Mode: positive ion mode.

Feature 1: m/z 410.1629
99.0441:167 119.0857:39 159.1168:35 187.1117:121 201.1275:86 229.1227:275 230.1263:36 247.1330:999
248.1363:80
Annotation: Composition C20H28NO6S+; not identified further. Likely class: Carboxylic acids and derivatives. (p = 0.91). RT 4.2 min.
Peak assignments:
  99.0441: C5H7O2+
  187.1117: C13H15O+
  201.1275: C14H17O+
  229.1227: C15H17O2+
  247.1330: C15H19O3+

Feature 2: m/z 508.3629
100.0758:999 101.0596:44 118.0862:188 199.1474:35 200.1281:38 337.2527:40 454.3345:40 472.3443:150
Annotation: C29H50NO6+; most likely C29H49NO6 as [M+H]+. No structure assigned. Likely class: Steroids and steroid derivatives. (p = 0.97). RT 4.3 min.
Peak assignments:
  100.0758: C5H10NO+
  101.0596: C5H9O2+
  118.0862: C5H12NO2+
  472.3443: C29H46NO4+ (2 H2O lost)

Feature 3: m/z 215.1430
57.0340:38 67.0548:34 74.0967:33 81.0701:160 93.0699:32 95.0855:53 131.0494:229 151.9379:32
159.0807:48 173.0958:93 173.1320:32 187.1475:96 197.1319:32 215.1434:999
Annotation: Composition C15H19O+; not identified further. (p = 1.00). RT 4.3 min.
Peak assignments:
  57.0340: C3H5O+
  67.0548: C5H7+
  81.0701: C6H9+
  93.0699: C7H9+
  95.0855: C7H11+
  131.0494: C9H7O+ (C6H12 lost)
  159.0807: C11H11O+ (C4H8 lost)
  173.0958: C12H13O+ (C3H6 lost)
  173.1320: C13H17+ (C2H2O lost)
  187.1475: C14H19+ (CO lost)
  197.1319: C15H17+ (H2O lost)
  215.1434: C15H19O+ (precursor)

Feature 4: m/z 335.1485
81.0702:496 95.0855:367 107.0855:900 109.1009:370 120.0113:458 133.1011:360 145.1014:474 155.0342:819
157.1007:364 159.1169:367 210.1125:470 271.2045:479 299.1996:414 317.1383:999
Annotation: Composition C18H23O6+; not identified further. (p = 0.97). RT 4.3 min.
Peak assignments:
  81.0702: C6H9+
  95.0855: C7H11+
  107.0855: C8H11+
  109.1009: C8H13+
  133.1011: C10H13+
  145.1014: C11H13+
  155.0342: C7H7O4+
  157.1007: C12H13+
  159.1169: C12H15+
  317.1383: C18H21O5+ (H2O lost)

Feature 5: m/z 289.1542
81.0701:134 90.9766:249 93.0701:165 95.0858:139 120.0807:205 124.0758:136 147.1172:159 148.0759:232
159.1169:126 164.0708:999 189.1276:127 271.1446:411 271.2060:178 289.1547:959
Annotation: Composition C16H21N2O3+; not identified further. (p = 0.97). RT 4.3 min.
Peak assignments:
  81.0701: C6H9+
  93.0701: C7H9+
  95.0858: C7H11+
  120.0807: C8H10N+
  124.0758: C7H10NO+
  147.1172: C11H15+
  148.0759: C9H10NO+
  159.1169: C12H15+
  164.0708: C9H10NO2+
  189.1276: C13H17O+
  271.1446: C16H19N2O2+ (H2O lost)
  289.1547: C16H21N2O3+ (precursor)

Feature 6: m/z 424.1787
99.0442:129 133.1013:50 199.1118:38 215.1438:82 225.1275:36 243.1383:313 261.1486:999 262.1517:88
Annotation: Composition C21H30NO6S+; not identified further. Likely class: Carboxylic acids and derivatives. (p = 0.98). RT 4.4 min.
Peak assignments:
  99.0442: C5H7O2+
  133.1013: C10H13+
  215.1438: C15H19O+
  243.1383: C16H19O2+
  261.1486: C16H21O3+

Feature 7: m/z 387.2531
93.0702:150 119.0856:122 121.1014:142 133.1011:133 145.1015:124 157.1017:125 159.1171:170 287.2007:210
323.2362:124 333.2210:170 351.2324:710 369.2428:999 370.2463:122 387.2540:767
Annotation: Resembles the [M+H-H2O]+ spectrum of a known compound (CC(CCC(=O)O)C1CCC2C3CC(=O)C4CC(O)CCC4(C)C3CCC12C, m/z 373.2737); the precursor differs by +O -H2. Ion formula C24H35O4+. The link is tentative. RT 4.4 min.
Peak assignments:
  119.0856: C9H11+
  121.1014: C9H13+
  133.1011: C10H13+
  145.1015: C11H13+
  157.1017: C12H13+
  159.1171: C12H15+
  333.2210: C24H29O+ (3 H2O lost)
  351.2324: C24H31O2+ (2 H2O lost)
  369.2428: C24H33O3+ (H2O lost)
  387.2540: C24H35O4+ (precursor)

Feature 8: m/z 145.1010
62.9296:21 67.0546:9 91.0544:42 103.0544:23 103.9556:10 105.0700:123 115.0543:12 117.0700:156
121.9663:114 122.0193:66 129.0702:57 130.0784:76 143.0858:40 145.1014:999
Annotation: Composition C11H13+; not identified further. (p = 1.00). RT 4.5 min.
Peak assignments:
  67.0546: C5H7+ (C6H6 lost)
  91.0544: C7H7+ (C4H6 lost)
  103.0544: C8H7+ (C3H6 lost)
  105.0700: C8H9+ (C3H4 lost)
  115.0543: C9H7+ (C2H6 lost)
  117.0700: C9H9+ (C2H4 lost)
  129.0702: C10H9+ (CH4 lost)
  130.0784: C10H10+•
  145.1014: C11H13+ (precursor)

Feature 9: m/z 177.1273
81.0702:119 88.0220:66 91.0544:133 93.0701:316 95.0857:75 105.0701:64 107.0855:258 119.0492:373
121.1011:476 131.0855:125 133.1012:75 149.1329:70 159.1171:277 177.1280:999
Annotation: Composition C12H17O+; not identified further. (p = 1.00). RT 4.6 min.
Peak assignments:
  81.0702: C6H9+ (C6H8O lost)
  91.0544: C7H7+ (C5H10O lost)
  93.0701: C7H9+ (C5H8O lost)
  95.0857: C7H11+ (C5H6O lost)
  105.0701: C8H9+ (C4H8O lost)
  107.0855: C8H11+ (C4H6O lost)
  119.0492: C8H7O+ (C4H10 lost)
  121.1011: C9H13+ (C3H4O lost)
  131.0855: C10H11+ (C2H6O lost)
  133.1012: C10H13+ (C2H4O lost)
  149.1329: C11H17+ (CO lost)
  159.1171: C12H15+ (H2O lost)
  177.1280: C12H17O+ (precursor)

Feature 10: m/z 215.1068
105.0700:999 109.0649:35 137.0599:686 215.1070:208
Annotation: Composition C14H15O2+; not identified further. Likely class: Stilbenes. (p = 1.00). RT 4.6 min.
Peak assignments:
  105.0700: C8H9+
  137.0599: C8H9O2+ (C6H6 lost)
  215.1070: C14H15O2+ (precursor)

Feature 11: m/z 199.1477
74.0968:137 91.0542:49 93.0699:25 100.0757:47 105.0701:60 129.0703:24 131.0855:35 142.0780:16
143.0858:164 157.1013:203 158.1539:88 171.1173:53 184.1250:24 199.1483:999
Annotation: Composition C15H19+; not identified further. Possibly formed in the source. (p = 1.00). RT 4.7 min.
Peak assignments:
  91.0542: C7H7+
  93.0699: C7H9+
  105.0701: C8H9+ (C7H10 lost)
  129.0703: C10H9+ (C5H10 lost)
  131.0855: C10H11+ (C5H8 lost)
  143.0858: C11H11+ (C4H8 lost)
  157.1013: C12H13+ (C3H6 lost)
  171.1173: C13H15+ (C2H4 lost)
  184.1250: C14H16+•
  199.1483: C15H19+ (precursor)

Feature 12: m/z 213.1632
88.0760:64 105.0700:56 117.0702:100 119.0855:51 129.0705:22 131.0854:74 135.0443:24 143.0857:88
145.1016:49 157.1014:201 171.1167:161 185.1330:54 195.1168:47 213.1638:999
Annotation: Composition C16H21+; not identified further. (p = 1.00). RT 4.7 min.
Peak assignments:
  105.0700: C8H9+
  117.0702: C9H9+ (C7H12 lost)
  119.0855: C9H11+ (C7H10 lost)
  129.0705: C10H9+ (C6H12 lost)
  131.0854: C10H11+ (C6H10 lost)
  143.0857: C11H11+ (C5H10 lost)
  145.1016: C11H13+ (C5H8 lost)
  157.1014: C12H13+ (C4H8 lost)
  171.1167: C13H15+ (C3H6 lost)
  185.1330: C14H17+ (C2H4 lost)
  213.1638: C16H21+ (precursor)

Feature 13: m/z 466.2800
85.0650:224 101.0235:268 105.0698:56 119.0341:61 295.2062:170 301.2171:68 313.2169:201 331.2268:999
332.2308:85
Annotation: C25H40NO7+; most likely C25H36O7 as [M+NH4]+. No structure assigned. Likely class: Steroids and steroid derivatives. (p = 0.97). RT 4.7 min.
Peak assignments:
  85.0650: C5H9O+
  101.0235: C4H5O3+
  105.0698: C8H9+
  119.0341: C4H7O4+
  301.2171: C20H29O2+
  313.2169: C21H29O2+
  331.2268: C21H31O3+

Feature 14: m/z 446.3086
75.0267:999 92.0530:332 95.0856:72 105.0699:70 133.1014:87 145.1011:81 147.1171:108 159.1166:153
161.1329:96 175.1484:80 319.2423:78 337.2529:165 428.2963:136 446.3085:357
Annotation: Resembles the [M+H-2H2O]+ spectrum of Met-bMCA (CSCCC(NC(=O)CCC(C)C1CCC2C3C(O)C(O)C4CC(O)CCC4(C)C3CCC12C)C(=O)O, m/z 504.3142); the precursor differs by -C2H2O2. Ion formula C27H44NO2S+. Treat the relationship as a lead only. RT 4.8 min.
Peak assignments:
  75.0267: C3H7S+
  92.0530: C3H10NS+
  95.0856: C7H11+
  105.0699: C8H9+
  133.1014: C10H13+
  145.1011: C11H13+
  147.1171: C11H15+
  159.1166: C12H15+
  161.1329: C12H17+
  175.1484: C13H19+
  319.2423: C24H31+
  337.2529: C24H33O+
  446.3085: C27H44NO2S+ (precursor)

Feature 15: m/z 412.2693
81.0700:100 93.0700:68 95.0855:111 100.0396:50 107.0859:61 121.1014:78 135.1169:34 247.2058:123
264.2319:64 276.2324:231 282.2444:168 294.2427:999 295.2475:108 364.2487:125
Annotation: Composition C22H38NO6+; not identified further. (p = 0.97). RT 4.8 min.
Peak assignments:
  81.0700: C6H9+
  93.0700: C7H9+
  95.0855: C7H11+
  100.0396: C4H6NO2+
  107.0859: C8H11+
  121.1014: C9H13+
  247.2058: C17H27O+
  264.2319: C17H30NO+
  276.2324: C18H30NO+
  294.2427: C18H32NO2+
  364.2487: C21H34NO4+ (CH4O2 lost)

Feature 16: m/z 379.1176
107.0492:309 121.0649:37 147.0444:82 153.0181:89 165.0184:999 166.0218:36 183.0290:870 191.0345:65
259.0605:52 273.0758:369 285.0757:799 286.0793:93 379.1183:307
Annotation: Composition C22H19O6+; not identified further. Likely class: Diarylheptanoids. (p = 1.00). RT 4.9 min.
Peak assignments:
  107.0492: C7H7O+
  147.0444: C9H7O2+
  153.0181: C7H5O4+
  165.0184: C8H5O4+
  183.0290: C8H7O5+
  191.0345: C10H7O4+
  259.0605: C14H11O5+
  273.0758: C15H13O5+
  285.0757: C16H13O5+ (C6H6O lost)
  379.1183: C22H19O6+ (precursor)

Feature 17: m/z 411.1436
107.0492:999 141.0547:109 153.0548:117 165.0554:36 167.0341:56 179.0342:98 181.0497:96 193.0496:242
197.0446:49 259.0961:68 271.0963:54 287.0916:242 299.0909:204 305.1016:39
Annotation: Composition C23H23O7+; not identified further. Likely class: Diarylheptanoids. (p = 0.99). RT 5.0 min.
Peak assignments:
  107.0492: C7H7O+
  141.0547: C7H9O3+
  153.0548: C8H9O3+
  167.0341: C8H7O4+
  179.0342: C9H7O4+
  181.0497: C9H9O4+
  193.0496: C10H9O4+
  197.0446: C9H9O5+
  259.0961: C15H15O4+
  271.0963: C16H15O4+
  287.0916: C16H15O5+
  299.0909: C17H15O5+

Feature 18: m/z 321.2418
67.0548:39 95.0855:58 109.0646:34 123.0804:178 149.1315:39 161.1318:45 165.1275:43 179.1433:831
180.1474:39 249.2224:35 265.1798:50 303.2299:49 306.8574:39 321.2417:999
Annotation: Composition C20H33O3+; not identified further. (p = 1.00). RT 5.0 min.
Peak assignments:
  67.0548: C5H7+
  95.0855: C7H11+
  109.0646: C7H9O+
  123.0804: C8H11O+
  161.1318: C12H17+
  165.1275: C11H17O+
  179.1433: C12H19O+
  249.2224: C17H29O+ (C3H4O2 lost)
  265.1798: C16H25O3+ (C4H8 lost)
  321.2417: C20H33O3+ (precursor)

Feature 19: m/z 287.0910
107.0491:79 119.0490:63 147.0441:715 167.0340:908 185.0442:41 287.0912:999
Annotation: Composition C16H15O5+; not identified further. Likely class: Flavonoids. (p = 1.00) Possibly an in-source product of scan 17. RT 5.0 min.
Peak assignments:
  107.0491: C7H7O+
  119.0490: C8H7O+
  147.0441: C9H7O2+
  167.0340: C8H7O4+
  185.0442: C8H9O5+
  287.0912: C16H15O5+ (precursor)

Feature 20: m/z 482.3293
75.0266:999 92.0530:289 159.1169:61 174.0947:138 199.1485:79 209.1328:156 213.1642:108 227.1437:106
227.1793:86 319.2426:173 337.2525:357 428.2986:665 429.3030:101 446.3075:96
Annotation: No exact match. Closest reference: Met-CA, CSCCC(NC(=O)CCC(C)C1CCC2C3C(O)CC4CC(O)CCC4(C)C3CC(O)C12C)C(=O)O ([M+H]+ 540.3353), shifted by -58.0055 (-C2H2O2). That gives C27H47NO4S ([M+H]+). The formula is firmer than the structure. RT 5.1 min.
Peak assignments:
  75.0266: C3H7S+
  92.0530: C3H10NS+
  159.1169: C12H15+
  174.0947: C8H16NOS+
  199.1485: C15H19+
  209.1328: C16H17+
  213.1642: C16H21+
  227.1437: C16H19O+
  227.1793: C17H23+
  319.2426: C24H31+
  337.2525: C24H33O+
  428.2986: C27H42NOS+ (3 H2O lost)
  446.3075: C27H44NO2S+ (2 H2O lost)

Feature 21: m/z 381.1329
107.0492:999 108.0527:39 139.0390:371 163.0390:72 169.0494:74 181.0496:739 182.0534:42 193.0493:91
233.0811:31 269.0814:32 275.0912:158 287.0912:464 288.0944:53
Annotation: C22H21O6+; most likely C22H20O6 as [M+H]+. No structure assigned. (p = 0.99). RT 5.2 min.
Possible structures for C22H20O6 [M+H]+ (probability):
  O=C(CCc1ccc(O)cc1)c1c(O)cc(O)c(Cc2ccccc2O)c1O (in silico): 0.17
  CC(=O)c1c(O)c(Cc2ccccc2O)c(O)c(Cc2ccccc2O)c1O: 0.04
  other: 0.79
Peak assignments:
  107.0492: C7H7O+
  139.0390: C7H7O3+
  163.0390: C9H7O3+
  169.0494: C8H9O4+
  181.0496: C9H9O4+
  193.0493: C10H9O4+
  275.0912: C15H15O5+
  287.0912: C16H15O5+ (C6H6O lost)

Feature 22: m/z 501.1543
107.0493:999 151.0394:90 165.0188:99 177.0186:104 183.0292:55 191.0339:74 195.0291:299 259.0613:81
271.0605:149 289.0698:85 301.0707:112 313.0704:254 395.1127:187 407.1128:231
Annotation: C29H25O8+; most likely C29H24O8 as [M+H]+. No structure assigned. Likely class: Diarylheptanoids. (p = 0.97). RT 5.3 min.
Possible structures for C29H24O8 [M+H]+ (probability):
  gericudranin D, O=C1c2c(O)c(Cc3ccc(O)cc3)c(O)c(Cc3ccc(O)cc3)c2OC(c2ccc(O)cc2)C1O: 0.14
  other: 0.86
Peak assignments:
  107.0493: C7H7O+
  151.0394: C8H7O3+
  165.0188: C8H5O4+
  177.0186: C9H5O4+
  183.0292: C8H7O5+
  191.0339: C10H7O4+
  195.0291: C9H7O5+
  259.0613: C14H11O5+
  271.0605: C15H11O5+
  289.0698: C15H13O6+
  301.0707: C16H13O6+
  313.0704: C17H13O6+
  395.1127: C22H19O7+
  407.1128: C23H19O7+ (C6H6O lost)

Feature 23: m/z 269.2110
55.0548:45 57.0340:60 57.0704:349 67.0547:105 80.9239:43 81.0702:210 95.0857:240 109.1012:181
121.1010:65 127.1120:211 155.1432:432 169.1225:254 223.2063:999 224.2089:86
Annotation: Composition C16H29O3+; not identified further. (p = 0.98). RT 5.3 min.
Peak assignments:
  55.0548: C4H7+
  57.0340: C3H5O+
  57.0704: C4H9+
  67.0547: C5H7+
  81.0702: C6H9+
  95.0857: C7H11+
  109.1012: C8H13+
  121.1010: C9H13+
  127.1120: C8H15O+
  155.1432: C10H19O+
  169.1225: C10H17O2+
  223.2063: C15H27O+ (CH2O2 lost)

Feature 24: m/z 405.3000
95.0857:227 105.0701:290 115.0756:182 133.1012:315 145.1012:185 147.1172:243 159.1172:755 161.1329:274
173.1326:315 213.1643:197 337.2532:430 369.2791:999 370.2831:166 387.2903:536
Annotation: Level 3: C25H40O4 | [M+H]+ | COC(=O)CCC(C)C1CCC2C3CC(=O)C4CC(O)CCC4(C)C3CCC12C or isomer. Belongs to Lipids and lipid-like molecules / Steroids and steroid derivatives. RT 5.6 min.
Peak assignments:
  95.0857: C7H11+
  105.0701: C8H9+
  115.0756: C6H11O2+
  133.1012: C10H13+
  145.1012: C11H13+
  147.1172: C11H15+
  159.1172: C12H15+
  161.1329: C12H17+
  173.1326: C13H17+
  213.1643: C16H21+
  337.2532: C24H33O+ (CH8O3 lost)
  369.2791: C25H37O2+ (2 H2O lost)
  387.2903: C25H39O3+ (H2O lost)

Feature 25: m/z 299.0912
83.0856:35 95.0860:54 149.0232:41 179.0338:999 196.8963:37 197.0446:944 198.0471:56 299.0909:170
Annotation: Tentative composition C17H15O5+. (p = 0.51). RT 5.6 min.
Peak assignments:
  149.0232: C8H5O3+
  179.0338: C9H7O4+
  197.0446: C9H9O5+
  299.0909: C17H15O5+ (precursor)

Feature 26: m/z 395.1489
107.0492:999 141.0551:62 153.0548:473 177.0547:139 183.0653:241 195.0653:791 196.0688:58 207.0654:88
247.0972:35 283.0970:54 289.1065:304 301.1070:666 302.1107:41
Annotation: Composition C23H23O6+; not identified further. Likely class: Diarylheptanoids. (p = 1.00). RT 5.6 min.
Peak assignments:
  107.0492: C7H7O+
  141.0551: C7H9O3+
  153.0548: C8H9O3+
  177.0547: C10H9O3+
  183.0653: C9H11O4+
  195.0653: C10H11O4+
  207.0654: C11H11O4+
  283.0970: C17H15O4+
  289.1065: C16H17O5+
  301.1070: C17H17O5+ (C6H6O lost)

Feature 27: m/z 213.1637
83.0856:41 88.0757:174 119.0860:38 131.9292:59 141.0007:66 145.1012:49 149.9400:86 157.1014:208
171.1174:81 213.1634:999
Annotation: Composition C16H21+; not identified further. (p = 0.99). RT 5.8 min.
Possible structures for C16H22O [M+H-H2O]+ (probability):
  1,1,4a-trimethyl-3,4,9,9a-tetrahydro-2H-fluoren-9-ol, CC1(C)CCCC2(C)c3ccccc3C(O)C12: 0.06
  1,4a-dimethyl-2,3,4,9,10,10a-hexahydrophenanthren-1-ol, CC1(O)CCCC2(C)c3ccccc3CCC12: 0.06
  2,4a-dimethyl-1,3,4,9,10,10a-hexahydrophenanthren-2-ol, CC1(O)CCC2(C)c3ccccc3CCC2C1: 0.05
  other: 0.83
Peak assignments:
  83.0856: C6H11+
  119.0860: C9H11+ (C7H10 lost)
  145.1012: C11H13+ (C5H8 lost)
  157.1014: C12H13+ (C4H8 lost)
  171.1174: C13H15+ (C3H6 lost)
  213.1634: C16H21+ (precursor)

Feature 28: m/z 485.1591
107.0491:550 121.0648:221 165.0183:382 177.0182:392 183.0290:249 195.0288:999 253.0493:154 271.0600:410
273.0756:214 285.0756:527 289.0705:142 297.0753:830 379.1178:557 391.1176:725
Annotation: C29H25O7+; most likely C29H24O7 as [M+H]+. No structure assigned. Likely class: Diarylheptanoids. (p = 1.00). RT 5.8 min.
Peak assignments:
  107.0491: C7H7O+
  121.0648: C8H9O+
  165.0183: C8H5O4+
  177.0182: C9H5O4+
  183.0290: C8H7O5+
  195.0288: C9H7O5+
  253.0493: C15H9O4+
  271.0600: C15H11O5+
  273.0756: C15H13O5+
  285.0756: C16H13O5+
  289.0705: C15H13O6+
  297.0753: C17H13O5+
  379.1178: C22H19O6+
  391.1176: C23H19O6+ (C6H6O lost)

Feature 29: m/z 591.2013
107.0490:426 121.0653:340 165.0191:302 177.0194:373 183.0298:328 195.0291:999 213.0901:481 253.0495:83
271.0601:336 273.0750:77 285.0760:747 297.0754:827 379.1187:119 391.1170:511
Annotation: C36H31O8+; most likely C36H30O8 as [M+H]+. No structure assigned. (p = 0.96). RT 5.9 min.
Peak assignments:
  107.0490: C7H7O+
  121.0653: C8H9O+
  165.0191: C8H5O4+
  177.0194: C9H5O4+
  183.0298: C8H7O5+
  195.0291: C9H7O5+
  253.0495: C15H9O4+
  271.0601: C15H11O5+
  273.0750: C15H13O5+
  285.0760: C16H13O5+
  297.0754: C17H13O5+
  379.1187: C22H19O6+
  391.1170: C23H19O6+

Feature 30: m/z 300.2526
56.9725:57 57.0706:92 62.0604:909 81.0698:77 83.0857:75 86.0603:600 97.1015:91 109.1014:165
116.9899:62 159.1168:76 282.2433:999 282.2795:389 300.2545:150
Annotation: C17H34NO3+; most likely C17H33NO3 as [M+H]+. No structure assigned. (p = 0.85). RT 6.2 min.
Possible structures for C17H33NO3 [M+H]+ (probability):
  CCCCCCCCCCCCC(=O)CC(=O)NCCO (in silico): 0.06
  2-[methyl(tetradecanoyl)amino]acetic acid, CCCCCCCCCCCCCC(=O)N(C)CC(=O)O: 0.03
  CCCCC(=O)CCCCCCCCCC(=O)NCCO (in silico): 0.03
  other: 0.88
Peak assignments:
  57.0706: C4H9+
  62.0604: C2H8NO+
  81.0698: C6H9+
  83.0857: C6H11+
  86.0603: C4H8NO+
  97.1015: C7H13+
  109.1014: C8H13+
  159.1168: C12H15+
  282.2433: C17H32NO2+ (H2O lost)
  300.2545: C17H34NO3+ (precursor)

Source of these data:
Sample origin: Rattus norvegicus
MS platform: Q Exactive
Preparation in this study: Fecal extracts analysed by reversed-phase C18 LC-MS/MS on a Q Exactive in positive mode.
Setting: normal light-dark cycle
Material: feces
Treatment: prebiotic diet
Project: ONR Primary - Rat - fecal
MassIVE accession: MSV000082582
